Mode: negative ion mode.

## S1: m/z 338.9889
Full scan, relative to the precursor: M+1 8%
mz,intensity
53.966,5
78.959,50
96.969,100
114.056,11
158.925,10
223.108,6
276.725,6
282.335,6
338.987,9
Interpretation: Ion C6H13O12P2-, likely [M-H]- of C6H14O12P2; structure open. Likely class: Organooxygen compounds. It comes off at 459 s. CE 35.
Fragment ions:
78.959 O3P-
96.969 H2O4P-
338.987 C6H13O12P2- (precursor)
Chance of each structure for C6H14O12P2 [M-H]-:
0.30 Fosfructose, O=P(O)(O)OCC1OC(O)(COP(=O)(O)O)C(O)C1O
0.14 1,6-di-O-phosphono-fructose, O=C(COP(=O)(O)O)C(O)C(O)C(O)COP(=O)(O)O
0.13 Fructose 2,6-bisphosphate, O=P(O)(O)OCC1OC(CO)(OP(=O)(O)O)C(O)C1O
0.43 something else

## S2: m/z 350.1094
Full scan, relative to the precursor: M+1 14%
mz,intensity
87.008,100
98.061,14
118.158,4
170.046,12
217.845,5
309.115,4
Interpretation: Ion C13H20NO10-, likely [M-H]- of C13H21NO10; structure open. It comes off at 462 s. CE 35.
Fragment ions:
87.008 C3H3O3-
98.061 C5H8NO-
170.046 C7H8NO4-
Chance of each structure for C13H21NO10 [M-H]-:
0.47 N-Acetyl-9-O-acetylneuraminic acid, CC(=O)NC1C(O)CC(O)(C(=O)O)OC1C(O)C(O)COC(C)=O
0.10 7-O-Acetyl-N-acetylneuraminic acid, CC(=O)NC1C(O)CC(O)(C(=O)O)OC1C(OC(C)=O)C(O)CO
0.05 CC(=O)NC(C(O)CC(=O)C(=O)O)C(O)C(O)C(O)COC(C)=O
0.04 CC(=O)NC1C(O)CC(O)(C(=O)O)OC1C(O)C(CO)OC(C)=O
0.03 CC(=O)NC1C(OC(C)=O)CC(O)(C(=O)O)OC1C(O)C(O)CO
0.31 something else

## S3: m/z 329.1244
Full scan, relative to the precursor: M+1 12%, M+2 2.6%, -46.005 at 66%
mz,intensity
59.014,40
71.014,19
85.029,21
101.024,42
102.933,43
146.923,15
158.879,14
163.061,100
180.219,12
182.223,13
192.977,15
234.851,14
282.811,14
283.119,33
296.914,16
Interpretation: Ion formula C15H21O8-; adduct and structure open. It comes off at 464 s. CE 35.
Fragment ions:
59.014 C2H3O2-
71.014 C3H3O2-
85.029 C4H5O2-
101.024 C4H5O3-
163.061 C6H11O5-

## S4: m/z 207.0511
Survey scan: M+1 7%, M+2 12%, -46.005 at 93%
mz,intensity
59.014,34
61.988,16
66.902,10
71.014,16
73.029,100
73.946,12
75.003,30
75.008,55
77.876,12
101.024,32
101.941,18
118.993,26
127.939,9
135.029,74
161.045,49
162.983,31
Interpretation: Ion formula C7H11O7-; adduct and structure open. It comes off at 464 s. CE 35.
Fragment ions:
59.014 C2H3O2-
71.014 C3H3O2-
73.029 C3H5O2-
75.008 C2H3O3-
101.024 C4H5O3-
135.029 C4H7O5-
161.045 C6H9O5-

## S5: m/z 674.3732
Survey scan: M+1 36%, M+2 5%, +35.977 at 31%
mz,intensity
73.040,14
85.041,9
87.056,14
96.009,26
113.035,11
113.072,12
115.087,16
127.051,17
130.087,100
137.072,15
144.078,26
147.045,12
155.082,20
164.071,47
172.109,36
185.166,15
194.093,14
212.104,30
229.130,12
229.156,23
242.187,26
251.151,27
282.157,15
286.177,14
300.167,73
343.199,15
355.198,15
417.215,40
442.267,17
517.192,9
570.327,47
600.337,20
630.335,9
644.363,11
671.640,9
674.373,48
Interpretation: Ion formula C29H52N7O11-; adduct and structure open. It comes off at 465 s. CE 35.
Fragment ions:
73.040 C2H5N2O-
85.041 C3H5N2O-
87.056 C3H7N2O-
96.009 C4H2NO2-
113.035 C4H5N2O2-
113.072 C5H9N2O-
115.087 C5H11N2O-
127.051 C5H7N2O2-
130.087 C6H12NO2-
137.072 C7H9N2O-
144.078 C5H10N3O2-
147.045 C9H7O2-
155.082 C7H11N2O2-
164.071 C9H10NO2-
172.109 C7H14N3O2-
185.166 C10H21N2O-
194.093 C9H12N3O2-
212.104 C9H14N3O3-
229.130 C9H17N4O3-
229.156 C11H21N2O3-
242.187 C12H24N3O2-
251.151 C12H19N4O2-
282.157 C12H20N5O3-
286.177 C13H24N3O4-
300.167 C12H22N5O4-
343.199 C15H27N4O5-
355.198 C16H27N4O5-
417.215 C23H31NO6-•
442.267 C20H36N5O6-
570.327 C27H46N4O9-•
600.337 C28H48N4O10-•
630.335 C28H48N5O11-
674.373 C29H52N7O11- (precursor)

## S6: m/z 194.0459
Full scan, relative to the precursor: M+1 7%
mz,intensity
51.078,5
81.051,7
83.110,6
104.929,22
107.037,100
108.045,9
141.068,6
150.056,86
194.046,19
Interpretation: C9H9NO4, seen as [M-H]-; assigned to N-Acetyl Mesalazine, CC(=O)Nc1ccc(O)c(C(=O)O)c1. Likely class: Benzene and substituted derivatives. It comes off at 466 s. CE 35.
Fragment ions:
107.037 C6H5NO-•
108.045 C6H6NO-
150.056 C8H8NO2-
194.046 C9H8NO4- (precursor)
Chance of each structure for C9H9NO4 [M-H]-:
0.95 N-Acetyl Mesalazine, CC(=O)Nc1ccc(O)c(C(=O)O)c1
0.05 something else

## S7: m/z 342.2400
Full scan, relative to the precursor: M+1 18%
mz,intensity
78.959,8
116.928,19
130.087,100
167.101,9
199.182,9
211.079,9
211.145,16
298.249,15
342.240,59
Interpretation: Ion C17H32N3O4-, likely [M-H]- of C17H33N3O4; structure open. Likely class: Polypeptides. It comes off at 470 s. CE 35.
Fragment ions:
130.087 C6H12NO2-
199.182 C11H23N2O-
211.145 C11H19N2O2-
298.249 C16H32N3O2-
342.240 C17H32N3O4- (precursor)

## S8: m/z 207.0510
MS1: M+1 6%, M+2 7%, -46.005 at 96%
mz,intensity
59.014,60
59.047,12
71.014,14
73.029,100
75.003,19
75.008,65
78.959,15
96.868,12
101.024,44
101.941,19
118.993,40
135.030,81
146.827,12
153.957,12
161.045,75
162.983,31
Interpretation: Ion formula C7H11O7-; adduct and structure open. Likely class: Organooxygen compounds. It comes off at 470 s. CE 35.
Fragment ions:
59.014 C2H3O2-
71.014 C3H3O2-
73.029 C3H5O2-
75.008 C2H3O3-
101.024 C4H5O3-
135.030 C4H7O5-
161.045 C6H9O5-

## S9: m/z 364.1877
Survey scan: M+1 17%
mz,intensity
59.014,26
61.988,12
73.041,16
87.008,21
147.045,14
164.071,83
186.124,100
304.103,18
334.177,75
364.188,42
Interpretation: Ion formula C18H26N3O5-; adduct and structure open. Likely class: Polypeptides. It comes off at 472 s. CE 35.
Fragment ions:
59.014 C2H3O2-
73.041 C2H5N2O-
87.008 C3H3O3-
147.045 C9H7O2-
164.071 C9H10NO2-
186.124 C8H16N3O2-
334.177 C17H24N3O4-
364.188 C18H26N3O5- (precursor)

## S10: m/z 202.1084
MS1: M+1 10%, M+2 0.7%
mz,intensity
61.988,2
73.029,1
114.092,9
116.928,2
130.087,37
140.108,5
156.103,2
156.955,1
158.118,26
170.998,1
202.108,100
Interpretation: Ion formula C9H16NO4-; adduct and structure open. Likely class: Carboxylic acids and derivatives. It comes off at 474 s. CE 35.
Fragment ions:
114.092 C6H12NO-
130.087 C6H12NO2-
140.108 C8H14NO-
156.103 C8H14NO2-
158.118 C8H16NO2-
202.108 C9H16NO4- (precursor)

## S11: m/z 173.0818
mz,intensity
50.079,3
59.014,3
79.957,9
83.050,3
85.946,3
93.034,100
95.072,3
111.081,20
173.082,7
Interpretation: Ion C8H13O4-, likely [M-H]- of C8H14O4; structure open. Likely class: Fatty Acyls. It comes off at 475 s. CE 35.
Fragment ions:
93.034 C6H5O-
111.081 C7H11O-
173.082 C8H13O4- (precursor)
Chance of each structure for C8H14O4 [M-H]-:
0.30 Suberic acid, O=C(O)CCCCCCC(=O)O
0.03 2-Ethyladipic acid, CCC(CCCC(=O)O)C(=O)O
0.67 something else

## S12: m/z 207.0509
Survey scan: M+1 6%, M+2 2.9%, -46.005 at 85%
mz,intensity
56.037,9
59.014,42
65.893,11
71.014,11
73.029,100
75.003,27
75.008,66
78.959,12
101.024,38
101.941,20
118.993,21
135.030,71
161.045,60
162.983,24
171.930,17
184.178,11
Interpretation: Ion formula C7H11O7-; adduct and structure open. Likely class: Organooxygen compounds. It comes off at 475 s. CE 35.
Fragment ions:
59.014 C2H3O2-
71.014 C3H3O2-
73.029 C3H5O2-
75.008 C2H3O3-
101.024 C4H5O3-
135.030 C4H7O5-
161.045 C6H9O5-

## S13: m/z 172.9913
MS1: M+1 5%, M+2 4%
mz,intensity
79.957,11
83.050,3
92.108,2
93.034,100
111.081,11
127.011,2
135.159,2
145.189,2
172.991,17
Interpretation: C6H6O4S, seen as [M-H]-; assigned to Phenylsulfate, O=S(=O)(O)Oc1ccccc1. It comes off at 476 s. CE 35.
Fragment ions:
93.034 C6H5O- (piece *Oc1ccccc1)
172.991 C6H5O4S- (precursor)
Chance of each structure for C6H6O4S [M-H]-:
0.92 Phenylsulfate, O=S(=O)(O)Oc1ccccc1
0.08 something else

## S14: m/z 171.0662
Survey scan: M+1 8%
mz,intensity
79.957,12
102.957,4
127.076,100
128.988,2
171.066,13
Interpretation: Ion C8H11O4-, likely [M-H]- of C8H12O4; structure open. It comes off at 477 s. CE 35.
Fragment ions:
127.076 C7H11O2-
171.066 C8H11O4- (precursor)

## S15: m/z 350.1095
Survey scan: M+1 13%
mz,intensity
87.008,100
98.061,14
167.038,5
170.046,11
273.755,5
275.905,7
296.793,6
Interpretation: Ion C13H20NO10-, likely [M-H]- of C13H21NO10; structure open. Likely class: Organooxygen compounds. It comes off at 478 s. CE 35.
Fragment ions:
87.008 C3H3O3-
98.061 C5H8NO-
170.046 C7H8NO4-
Chance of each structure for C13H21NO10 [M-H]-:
0.49 N-Acetyl-9-O-acetylneuraminic acid, CC(=O)NC1C(O)CC(O)(C(=O)O)OC1C(O)C(O)COC(C)=O
0.11 7-O-Acetyl-N-acetylneuraminic acid, CC(=O)NC1C(O)CC(O)(C(=O)O)OC1C(OC(C)=O)C(O)CO
0.06 CC(=O)NC1C(OC(C)=O)CC(O)(C(=O)O)OC1C(O)C(O)CO
0.04 CC(=O)NC1C(O)CC(O)(C(=O)O)OC1C(O)C(CO)OC(C)=O
0.30 something else

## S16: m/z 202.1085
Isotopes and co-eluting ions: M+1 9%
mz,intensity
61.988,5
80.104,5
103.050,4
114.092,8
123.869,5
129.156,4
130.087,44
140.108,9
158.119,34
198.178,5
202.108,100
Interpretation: Ion formula C9H16NO4-; adduct and structure open. Likely class: Carboxylic acids and derivatives. It comes off at 479 s. CE 35.
Fragment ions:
114.092 C6H12NO-
130.087 C6H12NO2-
140.108 C8H14NO-
158.119 C8H16NO2-
202.108 C9H16NO4- (precursor)

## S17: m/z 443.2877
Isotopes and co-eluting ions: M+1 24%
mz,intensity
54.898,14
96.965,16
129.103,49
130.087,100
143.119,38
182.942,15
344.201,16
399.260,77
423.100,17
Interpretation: Ion C21H39N4O6-, likely [M-H]- of C21H40N4O6; structure open. It comes off at 480 s. CE 35.
Fragment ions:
129.103 C6H13N2O-
130.087 C6H12NO2-
143.119 C7H15N2O-
399.260 C19H35N4O5-

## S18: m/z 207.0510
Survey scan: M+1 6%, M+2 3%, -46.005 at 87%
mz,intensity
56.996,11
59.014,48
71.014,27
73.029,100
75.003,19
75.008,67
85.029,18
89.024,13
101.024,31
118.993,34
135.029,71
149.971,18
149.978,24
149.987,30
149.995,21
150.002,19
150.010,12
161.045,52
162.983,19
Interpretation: Ion formula C7H11O7-; adduct and structure open. It comes off at 480 s. CE 35.
Fragment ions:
59.014 C2H3O2-
71.014 C3H3O2-
73.029 C3H5O2-
75.008 C2H3O3-
85.029 C4H5O2-
89.024 C3H5O3-
101.024 C4H5O3-
135.029 C4H7O5-
161.045 C6H9O5-

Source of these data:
Sample origin: Homo sapiens
Instrument: Thermo Fusion Tribrid Orbitrap
Run details: material: colon biopsy; clinical group: ulcerative colitis; treatment: before FMT-AID; factor: Pre-FMT; chromatography: Reversed phase; ACQUITY UPLC CSH C18 (100 x 1 mm, 1.7 um); sample source: Biopsy
Dataset: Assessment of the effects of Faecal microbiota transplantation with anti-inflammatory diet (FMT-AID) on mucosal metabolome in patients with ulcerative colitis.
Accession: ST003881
